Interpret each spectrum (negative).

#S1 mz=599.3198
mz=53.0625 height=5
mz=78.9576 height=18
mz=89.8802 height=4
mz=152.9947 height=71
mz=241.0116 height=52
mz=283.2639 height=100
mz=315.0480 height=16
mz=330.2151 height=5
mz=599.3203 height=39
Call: Level 3: LPI 18:0 | C27H53O12P | [M-H]-. Branching and the place of the chain on the backbone are not determined. Retention time: 130 s. Energy setting: 32.5.
Peak assignments: m/z 152.9947 C3H6O5P-; m/z 241.0116 C6H10O8P-; m/z 283.2639 C18H35O2-; m/z 315.0480 C9H16O10P-; m/z 599.3203 C27H52O12P- precursor

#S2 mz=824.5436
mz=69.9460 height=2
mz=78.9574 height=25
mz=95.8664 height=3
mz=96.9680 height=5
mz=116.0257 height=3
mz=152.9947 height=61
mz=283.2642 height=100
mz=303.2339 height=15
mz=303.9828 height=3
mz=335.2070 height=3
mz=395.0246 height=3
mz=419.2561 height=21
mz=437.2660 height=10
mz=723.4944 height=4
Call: [M-H]- of PS 39:4, C45H80NO10P. Retention time: 184 s. Energy setting: 32.5.
Peak assignments: m/z 152.9947 C3H6O5P-; m/z 283.2642 C18H35O2-; m/z 419.2561 C21H40O6P-; m/z 437.2660 C21H42O7P-

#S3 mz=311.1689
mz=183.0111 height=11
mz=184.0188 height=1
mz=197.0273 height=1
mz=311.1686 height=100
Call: C17H27O3S-; most likely C17H28O3S as [M-H]-. No structure assigned. Retention time: 247 s. Energy setting: 32.5.
Possible structures for C17H28O3S [M-H]- (probability): 4-undecan-3-ylbenzenesulfonic acid, CCCCCCCCC(CC)c1ccc(S(=O)(=O)O)cc1, p=0.13; 4-undecan-6-ylbenzenesulfonic acid, CCCCCC(CCCCC)c1ccc(S(=O)(=O)O)cc1, p=0.11; C11-LAS, CCCCCCC(CCCC)c1ccc(S(=O)(=O)O)cc1, p=0.07; 4-undecan-2-ylbenzenesulfonic acid, CCCCCCCCCC(C)c1ccc(S(=O)(=O)O)cc1, p=0.07; not listed, p=0.62
Peak assignments: m/z 183.0111 C8H7O3S- loss of C9H20; m/z 197.0273 C9H9O3S- loss of C8H18; m/z 311.1686 C17H27O3S- precursor

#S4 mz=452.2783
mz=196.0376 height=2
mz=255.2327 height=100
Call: [M-H]- of LPE 16:0, C21H44NO7P (rule-based lipid annotation). The spectrum gives chain length, not branching or attachment site. Retention time: 128 s. Energy setting: 32.5.
Peak assignments: m/z 255.2327 C16H31O2- loss of C5H12NO5P

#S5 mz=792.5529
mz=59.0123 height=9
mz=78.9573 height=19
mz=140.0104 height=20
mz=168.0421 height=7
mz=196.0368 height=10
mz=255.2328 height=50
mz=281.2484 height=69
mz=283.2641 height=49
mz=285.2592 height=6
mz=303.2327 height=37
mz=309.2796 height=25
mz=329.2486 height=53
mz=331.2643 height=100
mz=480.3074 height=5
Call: Level 3: PE 40:5 | C45H80NO8P | [M-H]-. Sum composition; the individual chains are not resolved. Retention time: 198 s. Energy setting: 32.5.
Peak assignments: m/z 140.0104 C6H4O4-•; m/z 168.0421 C4H11NO4P-; m/z 196.0368 C5H11NO5P-; m/z 255.2328 C16H31O2-; m/z 281.2484 C18H33O2-; m/z 283.2641 C18H35O2-; m/z 285.2592 C21H33-; m/z 303.2327 C20H31O2-; m/z 309.2796 C20H37O2-; m/z 329.2486 C22H33O2-; m/z 331.2643 C22H35O2-

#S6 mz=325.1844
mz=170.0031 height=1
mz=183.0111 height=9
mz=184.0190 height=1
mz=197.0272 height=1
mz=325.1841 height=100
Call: C18H29O3S-; most likely C18H30O3S as [M-H]-. No structure assigned. Class: Benzene and substituted derivatives. Retention time: 244 s. Energy setting: 32.5.
Possible structures for C18H30O3S [M-H]- (probability): 4-dodecan-3-ylbenzenesulfonic acid, CCCCCCCCCC(CC)c1ccc(S(=O)(=O)O)cc1, p=0.15; 4-dodecan-6-ylbenzenesulfonic acid, CCCCCCC(CCCCC)c1ccc(S(=O)(=O)O)cc1, p=0.12; 4-dodecan-2-ylbenzenesulfonic acid, CCCCCCCCCCC(C)c1ccc(S(=O)(=O)O)cc1, p=0.06; Dodecylbenzenesulfonic acid, CCCCCCCCCCCCc1ccc(S(=O)(=O)O)cc1, p=0.05; not listed, p=0.62
Peak assignments: m/z 183.0111 C8H7O3S- loss of C10H22; m/z 197.0272 C9H9O3S- loss of C9H20; m/z 325.1841 C18H29O3S- precursor

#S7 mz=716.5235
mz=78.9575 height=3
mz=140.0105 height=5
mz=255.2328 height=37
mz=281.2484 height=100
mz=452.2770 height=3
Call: Level 3: PE 16:0_18:1 | C39H76NO8P | [M-H]-. Retention time: 200 s. Energy setting: 32.5.
Peak assignments: m/z 255.2328 C16H31O2-; m/z 281.2484 C18H33O2-

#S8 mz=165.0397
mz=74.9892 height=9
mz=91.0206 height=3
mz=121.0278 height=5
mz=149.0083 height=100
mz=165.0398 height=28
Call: Unknown. Retention time: 122 s. Energy setting: 32.5.

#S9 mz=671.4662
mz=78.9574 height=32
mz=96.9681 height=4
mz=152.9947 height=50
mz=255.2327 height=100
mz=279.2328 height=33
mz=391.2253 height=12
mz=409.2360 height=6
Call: Head-group and chain ions give phosphatidic acid: PA 16:0_18:2, C37H69O8P, [M-H]-. Chain lengths come from the fragments; sn-positions and double-bond positions are open. Retention time: 181 s. Energy setting: 32.5.
Peak assignments: m/z 152.9947 C3H6O5P-; m/z 255.2327 C16H31O2-; m/z 279.2328 C18H31O2-; m/z 391.2253 C19H36O6P-; m/z 409.2360 C19H38O7P-

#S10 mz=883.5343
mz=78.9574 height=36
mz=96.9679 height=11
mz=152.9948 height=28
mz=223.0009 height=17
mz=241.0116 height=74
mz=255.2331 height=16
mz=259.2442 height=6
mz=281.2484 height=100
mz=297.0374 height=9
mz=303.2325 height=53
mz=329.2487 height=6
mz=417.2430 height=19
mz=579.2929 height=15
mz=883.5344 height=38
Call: Lipid: PI 18:1_20:4 (C47H81O13P, [M-H]-). Chain lengths come from the fragments; sn-positions and double-bond positions are open. Retention time: 177 s. Energy setting: 32.5.
Peak assignments: m/z 152.9948 C3H6O5P-; m/z 223.0009 C6H8O7P-; m/z 241.0116 C6H10O8P-; m/z 255.2331 C16H31O2-; m/z 281.2484 C18H33O2-; m/z 297.0374 C9H14O9P-; m/z 303.2325 C20H31O2-; m/z 329.2487 C22H33O2-; m/z 417.2430 C28H33O3-; m/z 579.2929 C27H48O11P-; m/z 883.5344 C47H80O13P- precursor

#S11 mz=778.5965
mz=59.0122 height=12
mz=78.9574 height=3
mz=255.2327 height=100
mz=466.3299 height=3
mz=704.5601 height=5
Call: C42H85NO9P-; most likely C40H82NO7P as [M+CH3COO]-. No structure assigned. Retention time: 199 s. Energy setting: 32.5.
Peak assignments: m/z 255.2327 C16H31O2-; m/z 704.5601 C39H79NO7P- loss of C3H6O2

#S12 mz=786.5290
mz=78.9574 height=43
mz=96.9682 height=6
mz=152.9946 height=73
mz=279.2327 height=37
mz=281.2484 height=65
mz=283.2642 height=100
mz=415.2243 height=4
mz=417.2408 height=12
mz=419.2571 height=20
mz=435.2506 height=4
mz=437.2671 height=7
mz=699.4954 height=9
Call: phosphatidylserine; PS 36:2; C42H78NO10P; [M-H]-. Sum composition; the individual chains are not resolved. Retention time: 182 s. Energy setting: 32.5.
Peak assignments: m/z 152.9946 C3H6O5P-; m/z 279.2327 C18H31O2-; m/z 281.2484 C18H33O2-; m/z 283.2642 C18H35O2-; m/z 417.2408 C21H38O6P-; m/z 419.2571 C21H40O6P-; m/z 437.2671 C21H42O7P-; m/z 699.4954 C39H72O8P- loss of C3H5NO2

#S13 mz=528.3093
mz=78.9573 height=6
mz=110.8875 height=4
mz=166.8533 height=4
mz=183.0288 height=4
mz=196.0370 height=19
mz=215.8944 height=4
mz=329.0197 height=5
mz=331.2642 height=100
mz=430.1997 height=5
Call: Fragments are those of a lysophosphatidylethanolamine. Mass fits LPE 22:4, C27H48NO7P, as [M-H]-. Retention time: 136 s. Energy setting: 32.5.
Peak assignments: m/z 196.0370 C5H11NO5P-; m/z 331.2642 C22H35O2- loss of C5H12NO5P; m/z 430.1997 C20H33NO7P- loss of C7H14

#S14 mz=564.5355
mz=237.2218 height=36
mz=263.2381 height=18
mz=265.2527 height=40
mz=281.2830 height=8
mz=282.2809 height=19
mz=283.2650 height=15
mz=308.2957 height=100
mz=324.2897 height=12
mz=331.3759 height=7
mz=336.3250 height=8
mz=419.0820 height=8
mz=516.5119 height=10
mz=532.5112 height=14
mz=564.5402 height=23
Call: Lipid Cer 36:1;O2 (C36H71NO3, [M-H]-), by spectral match. Only the total of carbons and double bonds is known. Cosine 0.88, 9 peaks. Retention time: 205 s. Energy setting: 32.5.
Peak assignments: m/z 237.2218 C16H29O-; m/z 263.2381 C18H31O-; m/z 265.2527 C18H33O-; m/z 308.2957 C20H38NO-; m/z 324.2897 C20H38NO2-; m/z 564.5402 C36H70NO3- precursor

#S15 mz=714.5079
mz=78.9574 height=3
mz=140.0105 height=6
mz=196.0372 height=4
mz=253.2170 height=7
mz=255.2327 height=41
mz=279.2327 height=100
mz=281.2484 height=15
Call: Lipid: PE 16:0_18:2 (C39H74NO8P, [M-H]-). Retention time: 192 s. Energy setting: 32.5.
Peak assignments: m/z 253.2170 C16H29O2-; m/z 255.2327 C16H31O2-; m/z 279.2327 C18H31O2-; m/z 281.2484 C18H33O2-

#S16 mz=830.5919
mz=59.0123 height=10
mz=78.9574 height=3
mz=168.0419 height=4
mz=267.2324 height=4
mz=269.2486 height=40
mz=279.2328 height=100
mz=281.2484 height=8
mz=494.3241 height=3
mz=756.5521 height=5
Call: Lipid: PC 17:0_18:2 (C43H82NO8P, [M+CH3COO]-). Chain lengths come from the fragments; sn-positions and double-bond positions are open. Retention time: 193 s. Energy setting: 32.5.
Peak assignments: m/z 267.2324 C17H31O2-; m/z 269.2486 C17H33O2-; m/z 279.2328 C18H31O2-; m/z 281.2484 C18H33O2-; m/z 756.5521 C42H79NO8P- loss of C3H6O2

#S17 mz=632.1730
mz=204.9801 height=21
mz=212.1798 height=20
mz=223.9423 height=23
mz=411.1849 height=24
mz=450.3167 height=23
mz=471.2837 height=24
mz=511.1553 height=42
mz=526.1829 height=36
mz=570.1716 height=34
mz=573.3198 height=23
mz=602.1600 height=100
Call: Not annotated. Retention time: 101 s. Energy setting: 32.5.

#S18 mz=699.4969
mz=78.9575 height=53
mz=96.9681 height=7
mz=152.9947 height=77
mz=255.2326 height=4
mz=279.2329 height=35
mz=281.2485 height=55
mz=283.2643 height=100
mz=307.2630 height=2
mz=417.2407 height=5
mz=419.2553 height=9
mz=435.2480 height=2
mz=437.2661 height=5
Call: Fragments are those of a phosphatidic acid. Mass fits PA 36:2, C39H73O8P, as [M-H]-. Sum composition; the individual chains are not resolved. Retention time: 188 s. Energy setting: 32.5.
Peak assignments: m/z 152.9947 C3H6O5P-; m/z 255.2326 C16H31O2-; m/z 279.2329 C18H31O2-; m/z 281.2485 C18H33O2-; m/z 283.2643 C18H35O2-; m/z 417.2407 C21H38O6P-; m/z 419.2553 C21H40O6P-; m/z 437.2661 C21H42O7P-

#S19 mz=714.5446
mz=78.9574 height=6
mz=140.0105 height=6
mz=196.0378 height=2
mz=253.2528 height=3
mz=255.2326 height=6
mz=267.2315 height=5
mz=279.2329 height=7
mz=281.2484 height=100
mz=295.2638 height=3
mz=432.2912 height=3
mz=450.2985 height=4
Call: C40H77NO7P-; most likely C40H78NO7P as [M-H]-. No structure assigned. Class: Glycerophospholipids. Retention time: 204 s. Energy setting: 32.5.
Peak assignments: m/z 255.2326 C16H31O2-; m/z 279.2329 C18H31O2-; m/z 281.2484 C18H33O2-

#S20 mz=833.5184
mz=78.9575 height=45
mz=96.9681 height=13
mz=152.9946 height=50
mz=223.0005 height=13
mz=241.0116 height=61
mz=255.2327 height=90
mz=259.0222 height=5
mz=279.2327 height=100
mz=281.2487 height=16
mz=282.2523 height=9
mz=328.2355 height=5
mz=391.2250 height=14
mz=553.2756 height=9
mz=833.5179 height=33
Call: [M-H]- of PI 16:0_18:2, C43H79O13P (rule-based lipid annotation). Chain lengths come from the fragments; sn-positions and double-bond positions are open. Retention time: 176 s. Energy setting: 32.5.
Peak assignments: m/z 152.9946 C3H6O5P-; m/z 223.0005 C6H8O7P-; m/z 241.0116 C6H10O8P-; m/z 255.2327 C16H31O2-; m/z 259.0222 C6H12O9P-; m/z 279.2327 C18H31O2-; m/z 281.2487 C18H33O2-; m/z 391.2250 C19H36O6P-; m/z 833.5179 C43H78O13P- precursor

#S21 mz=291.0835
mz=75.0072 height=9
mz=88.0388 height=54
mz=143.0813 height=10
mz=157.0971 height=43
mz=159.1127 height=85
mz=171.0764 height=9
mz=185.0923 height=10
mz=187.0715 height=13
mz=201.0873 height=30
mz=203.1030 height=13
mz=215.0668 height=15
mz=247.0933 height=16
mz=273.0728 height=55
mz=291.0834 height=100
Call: EDTA, C10H16N2O8, [M-H]-, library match (level 2). SMILES O=C(O)CN(CCN(CC(=O)O)CC(=O)O)CC(=O)O A positional isomer or stereoisomer could give the same spectrum. Retention time: 11 s. Energy setting: 32.5.
Peak assignments: m/z 157.0971 C7H13N2O2- loss of C3H2O6; m/z 159.1127 C7H15N2O2- loss of C3O6; m/z 171.0764 C7H11N2O3- loss of C3H4O5; m/z 185.0923 C8H13N2O3- loss of C2H2O5; m/z 187.0715 C7H11N2O4- loss of C3H4O4; m/z 201.0873 C8H13N2O4- loss of C2H2O4; m/z 203.1030 C8H15N2O4- loss of C2O4; m/z 215.0668 C8H11N2O5- loss of C2H4O3; m/z 247.0933 C9H15N2O6- loss of CO2; m/z 273.0728 C10H13N2O7- loss of H2O; m/z 291.0834 C10H15N2O8- precursor

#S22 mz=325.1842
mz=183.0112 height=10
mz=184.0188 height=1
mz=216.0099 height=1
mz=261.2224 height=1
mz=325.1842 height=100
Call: C18H29O3S-; most likely C18H30O3S as [M-H]-. No structure assigned. Retention time: 113 s. Energy setting: 32.5.
Possible structures for C18H30O3S [M-H]- (probability): 4-dodecan-3-ylbenzenesulfonic acid, CCCCCCCCCC(CC)c1ccc(S(=O)(=O)O)cc1, p=0.09; 4-dodecan-6-ylbenzenesulfonic acid, CCCCCCC(CCCCC)c1ccc(S(=O)(=O)O)cc1, p=0.09; 4-dodecan-2-ylbenzenesulfonic acid, CCCCCCCCCCC(C)c1ccc(S(=O)(=O)O)cc1, p=0.06; Dodecylbenzenesulfonic acid, CCCCCCCCCCCCc1ccc(S(=O)(=O)O)cc1, p=0.05; not listed, p=0.71
Peak assignments: m/z 183.0112 C8H7O3S- loss of C10H22; m/z 184.0188 C8H8O3S-•; m/z 261.2224 C18H29O- loss of O2S; m/z 325.1842 C18H29O3S- precursor

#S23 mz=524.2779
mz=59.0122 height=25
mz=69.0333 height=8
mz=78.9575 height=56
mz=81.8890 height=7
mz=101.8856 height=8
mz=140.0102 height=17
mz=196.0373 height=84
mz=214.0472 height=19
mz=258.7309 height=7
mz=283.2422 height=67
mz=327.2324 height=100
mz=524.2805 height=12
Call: lysophosphatidylethanolamine; LPE 22:6; C27H44NO7P; [M-H]-. Retention time: 121 s. Energy setting: 32.5.
Peak assignments: m/z 196.0373 C5H11NO5P-; m/z 283.2422 C21H31-; m/z 327.2324 C22H31O2- loss of C5H12NO5P; m/z 524.2805 C27H43NO7P- precursor

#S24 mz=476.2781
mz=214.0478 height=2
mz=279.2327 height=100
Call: LPE 18:2, C23H44NO7P, [M-H]-; lysophosphatidylethanolamine by its class-specific fragments. Double-bond position and branching are not determined. Retention time: 120 s. Energy setting: 32.5.
Peak assignments: m/z 279.2327 C18H31O2- loss of C5H12NO5P

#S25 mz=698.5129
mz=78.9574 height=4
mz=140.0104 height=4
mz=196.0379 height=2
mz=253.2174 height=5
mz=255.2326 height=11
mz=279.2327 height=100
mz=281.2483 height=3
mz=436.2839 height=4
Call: C39H73NO7P-; most likely C39H74NO7P as [M-H]-. No structure assigned. Retention time: 197 s. Energy setting: 32.5.
Peak assignments: m/z 253.2174 C16H29O2-; m/z 255.2326 C16H31O2-; m/z 279.2327 C18H31O2-; m/z 436.2839 C21H43NO6P-

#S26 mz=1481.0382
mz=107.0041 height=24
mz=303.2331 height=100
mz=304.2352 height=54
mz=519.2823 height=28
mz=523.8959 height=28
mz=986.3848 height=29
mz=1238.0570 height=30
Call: No confident match or formula. Retention time: 195 s. Energy setting: 32.5.

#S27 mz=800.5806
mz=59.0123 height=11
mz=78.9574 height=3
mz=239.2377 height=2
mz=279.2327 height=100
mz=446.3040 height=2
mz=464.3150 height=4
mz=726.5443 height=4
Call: C44H83NO9P-; most likely C42H80NO7P as [M+CH3COO]-. No structure assigned. Retention time: 194 s. Energy setting: 32.5.
Peak assignments: m/z 279.2327 C18H31O2-; m/z 464.3150 C23H47NO6P-; m/z 726.5443 C41H77NO7P- loss of C3H6O2

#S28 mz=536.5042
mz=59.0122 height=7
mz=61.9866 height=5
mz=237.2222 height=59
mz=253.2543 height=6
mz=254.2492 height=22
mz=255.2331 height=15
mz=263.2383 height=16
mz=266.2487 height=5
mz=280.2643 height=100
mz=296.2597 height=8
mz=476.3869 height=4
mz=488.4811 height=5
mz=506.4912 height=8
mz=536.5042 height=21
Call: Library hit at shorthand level: Cer 34:1;O2 | C34H67NO3 | [M-H]-. Sum composition; the individual chains are not resolved. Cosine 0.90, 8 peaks. Retention time: 199 s. Energy setting: 32.5.
Peak assignments: m/z 237.2222 C16H29O-; m/z 254.2492 C16H32NO-; m/z 255.2331 C16H31O2-; m/z 263.2383 C18H31O-; m/z 280.2643 C18H34NO-; m/z 296.2597 C18H34NO2-; m/z 536.5042 C34H66NO3- precursor

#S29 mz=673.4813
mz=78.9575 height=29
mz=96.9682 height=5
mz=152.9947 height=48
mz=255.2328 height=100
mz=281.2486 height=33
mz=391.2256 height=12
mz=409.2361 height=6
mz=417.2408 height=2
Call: Level 3: PA 16:0_18:1 | C37H71O8P | [M-H]-. Chain lengths come from the fragments; sn-positions and double-bond positions are open. Retention time: 186 s. Energy setting: 32.5.
Peak assignments: m/z 152.9947 C3H6O5P-; m/z 255.2328 C16H31O2-; m/z 281.2486 C18H33O2-; m/z 391.2256 C19H36O6P-; m/z 409.2361 C19H38O7P-

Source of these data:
Organism: Homo sapiens
MS platform: Thermo Q Exactive Orbitrap
Run details: material: whole blood; clinical group: healthy control; extract: methanol; method: reversed-phase C18, negative mode; chromatography: Reversed phase; Phenomenex Kinetex C18 (30 x 2.1mm,1.7um); sample source: Whole blood
Project: Untargeted lipidomics characterization of blood samples from patients with maple syrup urine disease (MSUD) in comparison to healthy controls
Accession: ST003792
